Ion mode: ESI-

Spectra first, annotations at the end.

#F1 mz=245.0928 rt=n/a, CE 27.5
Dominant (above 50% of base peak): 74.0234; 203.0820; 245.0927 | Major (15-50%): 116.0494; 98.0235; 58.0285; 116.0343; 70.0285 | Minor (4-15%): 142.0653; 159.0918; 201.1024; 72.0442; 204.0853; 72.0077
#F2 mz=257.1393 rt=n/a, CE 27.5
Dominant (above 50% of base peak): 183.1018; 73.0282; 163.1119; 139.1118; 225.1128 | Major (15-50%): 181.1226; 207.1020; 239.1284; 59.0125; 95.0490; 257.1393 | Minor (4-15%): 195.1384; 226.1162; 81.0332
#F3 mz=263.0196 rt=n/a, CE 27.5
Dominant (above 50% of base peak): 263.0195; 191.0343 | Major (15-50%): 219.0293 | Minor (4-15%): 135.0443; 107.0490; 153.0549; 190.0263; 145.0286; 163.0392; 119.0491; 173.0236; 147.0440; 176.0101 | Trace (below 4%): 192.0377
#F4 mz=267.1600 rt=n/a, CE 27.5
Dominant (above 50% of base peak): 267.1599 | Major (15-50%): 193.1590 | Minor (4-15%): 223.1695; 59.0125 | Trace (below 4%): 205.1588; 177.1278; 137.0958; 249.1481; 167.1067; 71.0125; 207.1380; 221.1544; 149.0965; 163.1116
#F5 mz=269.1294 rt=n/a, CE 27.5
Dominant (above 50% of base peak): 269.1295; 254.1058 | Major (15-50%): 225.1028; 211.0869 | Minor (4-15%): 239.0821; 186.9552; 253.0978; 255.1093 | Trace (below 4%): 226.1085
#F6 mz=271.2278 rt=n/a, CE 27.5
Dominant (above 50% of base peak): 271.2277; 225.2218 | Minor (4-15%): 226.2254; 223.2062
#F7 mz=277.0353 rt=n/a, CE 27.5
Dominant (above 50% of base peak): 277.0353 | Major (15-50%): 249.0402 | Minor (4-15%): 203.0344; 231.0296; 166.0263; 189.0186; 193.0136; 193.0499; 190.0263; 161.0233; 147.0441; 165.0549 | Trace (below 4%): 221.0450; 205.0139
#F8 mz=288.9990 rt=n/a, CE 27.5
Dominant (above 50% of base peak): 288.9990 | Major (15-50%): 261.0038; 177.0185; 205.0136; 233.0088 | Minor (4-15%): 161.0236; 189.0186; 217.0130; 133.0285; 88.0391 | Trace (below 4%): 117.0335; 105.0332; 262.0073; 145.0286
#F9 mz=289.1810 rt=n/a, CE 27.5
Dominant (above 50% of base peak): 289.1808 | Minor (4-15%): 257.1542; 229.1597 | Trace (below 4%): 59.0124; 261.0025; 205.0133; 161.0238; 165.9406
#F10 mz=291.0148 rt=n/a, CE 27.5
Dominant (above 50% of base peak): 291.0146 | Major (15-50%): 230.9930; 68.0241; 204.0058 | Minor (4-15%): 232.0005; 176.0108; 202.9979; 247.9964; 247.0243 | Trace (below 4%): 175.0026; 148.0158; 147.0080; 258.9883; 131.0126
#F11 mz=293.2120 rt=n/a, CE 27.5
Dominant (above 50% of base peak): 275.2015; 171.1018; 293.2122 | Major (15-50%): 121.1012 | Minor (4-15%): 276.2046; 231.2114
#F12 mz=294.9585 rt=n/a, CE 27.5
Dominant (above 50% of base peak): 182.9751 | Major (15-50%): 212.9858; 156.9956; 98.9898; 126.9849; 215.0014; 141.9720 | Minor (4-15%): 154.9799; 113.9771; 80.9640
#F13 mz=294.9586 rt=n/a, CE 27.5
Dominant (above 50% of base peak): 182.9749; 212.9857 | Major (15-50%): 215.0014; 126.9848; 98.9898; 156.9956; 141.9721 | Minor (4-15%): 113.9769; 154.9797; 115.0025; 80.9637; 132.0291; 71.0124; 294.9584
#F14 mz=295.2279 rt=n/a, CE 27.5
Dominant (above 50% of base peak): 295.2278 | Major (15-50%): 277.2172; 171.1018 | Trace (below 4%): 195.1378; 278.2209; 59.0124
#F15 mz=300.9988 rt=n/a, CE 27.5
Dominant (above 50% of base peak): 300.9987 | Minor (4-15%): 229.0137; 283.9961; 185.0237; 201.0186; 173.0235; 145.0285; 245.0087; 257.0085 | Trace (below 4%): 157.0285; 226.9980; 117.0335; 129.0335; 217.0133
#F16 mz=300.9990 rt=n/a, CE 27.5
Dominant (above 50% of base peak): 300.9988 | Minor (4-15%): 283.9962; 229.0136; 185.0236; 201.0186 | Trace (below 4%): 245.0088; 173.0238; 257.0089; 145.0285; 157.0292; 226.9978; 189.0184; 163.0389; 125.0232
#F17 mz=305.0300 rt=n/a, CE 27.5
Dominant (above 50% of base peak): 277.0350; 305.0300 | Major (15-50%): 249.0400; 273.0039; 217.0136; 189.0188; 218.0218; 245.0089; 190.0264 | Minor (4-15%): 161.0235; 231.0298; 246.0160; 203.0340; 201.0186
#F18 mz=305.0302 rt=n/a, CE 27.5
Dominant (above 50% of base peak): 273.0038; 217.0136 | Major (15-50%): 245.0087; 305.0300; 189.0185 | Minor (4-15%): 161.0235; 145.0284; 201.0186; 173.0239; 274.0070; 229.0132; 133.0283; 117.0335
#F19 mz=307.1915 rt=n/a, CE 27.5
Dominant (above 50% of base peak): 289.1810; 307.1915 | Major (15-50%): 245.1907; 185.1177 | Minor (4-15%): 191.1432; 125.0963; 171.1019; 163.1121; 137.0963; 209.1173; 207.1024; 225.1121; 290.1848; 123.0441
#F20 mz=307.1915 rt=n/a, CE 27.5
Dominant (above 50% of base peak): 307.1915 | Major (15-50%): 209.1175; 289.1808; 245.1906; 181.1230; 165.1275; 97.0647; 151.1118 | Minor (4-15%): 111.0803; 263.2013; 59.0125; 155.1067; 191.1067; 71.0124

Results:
F1 (245.0928): N-Acetyltryptophan, C13H14N2O3, [M-H]-, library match (level 2). SMILES CC(=O)NC(Cc1c[nH]c2ccccc12)C(=O)O. (Carboxylic acids and derivatives)
F2 (257.1393): Fragment formulas: 183.1018 C10H15O3-, 163.1119 C11H15O-. The ion is C13H21O5-.
F3 (263.0196): Neutral losses: CO2 (carbon dioxide) to 219.0293. Purpurogallin-4-carboxylic acid, C12H8O7, [M-H]-, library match (level 2). SMILES O=C(O)c1cc(=O)c(O)c2c(O)c(O)c(O)cc2c1. Class: Hydrocarbon derivatives / Tropones.
F4 (267.1600): Fragment formulas: 223.1695 C14H23O2-, 221.1544 C14H21O2-, 205.1588 C14H21O-, 193.1590 C13H21O-, 177.1278 C12H17O-, 149.0965 C10H13O-. The ion is C15H23O4-.
F5 (269.1294): Fragments: 239.0821 C14H11N2O2-, 225.1028 C14H13N2O-, 211.0869 C13H11N2O-. C16H17N2O2-; most likely C16H18N2O2 as [M-H]-. No structure assigned.
Candidates for C16H18N2O2 [M-H]-, with the chance of each: CC(C)C=c1c(=O)[nH]c(=Cc2ccccc2)c(=O)n1C, p=12%; CC(C)C=c1[nH]c(=O)c(=Cc2ccccc2)n(C)c1=O, p=7%; something else, p=81%
F6 (271.2278): The ion is C16H31O3-. Likely class: Fatty Acyls.
F7 (277.0353): Fragments: 249.0402 C12H9O6-, 231.0296 C12H7O5-, 221.0450 C11H9O5-, 203.0344 C11H7O4-, 193.0499 C10H9O4-, 193.0136 C9H5O5-. The ion is C13H9O7-.
F8 (288.9990): C13H5O8-; most likely C13H6O8 as [M-H]-. No structure assigned.
F9 (289.1810): The ion is C18H25O3-.
F10 (291.0148): The ion is C13H7O8-.
F11 (293.2120): [M-H]- of FA 18:3;O, C18H30O3; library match, given at the level the spectrum supports. Class: fatty acid.
F12 (294.9585): C8H7O8S2-; most likely C8H8O8S2 as [M-H]-. No structure assigned.
F13 (294.9586): C8H7O8S2-; most likely C8H8O8S2 as [M-H]-. No structure assigned.
F14 (295.2279): FA 18:2;O, C18H32O3, [M-H]- (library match). Only the carbons, unsaturation and extra oxygens of the chain are known. Class: fatty acid.
F15 (300.9988): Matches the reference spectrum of Ellagic acid. Formula C14H6O8, ion [M-H]-, structure O=c1oc2c(O)c(O)cc3c(=O)oc4c(O)c(O)cc1c4c23. Ambiguous: O=c1c(O)cc2c(O)oc3c(=O)c(O)cc4c(O)oc1c2c43 fits too. Compound class: Phenylpropanoids and polyketides > Tannins.
F16 (300.9990): Neutral formula C14H6O8 ([M-H]-); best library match Ellagic acid, SMILES c1c(O)c(O)c2oc(=O)c3cc(O)c(O)c4oc(=O)c1c2c43. Compound class: Phenylpropanoids and polyketides > Tannins.
F17 (305.0300): The ion is C14H9O8-.
F18 (305.0302): The ion is C14H9O8-.
F19 (307.1915): The ion is C18H27O4-.
F20 (307.1915): Fragments: 289.1808 C18H25O3-, 209.1175 C12H17O3-. The ion is C18H27O4-.
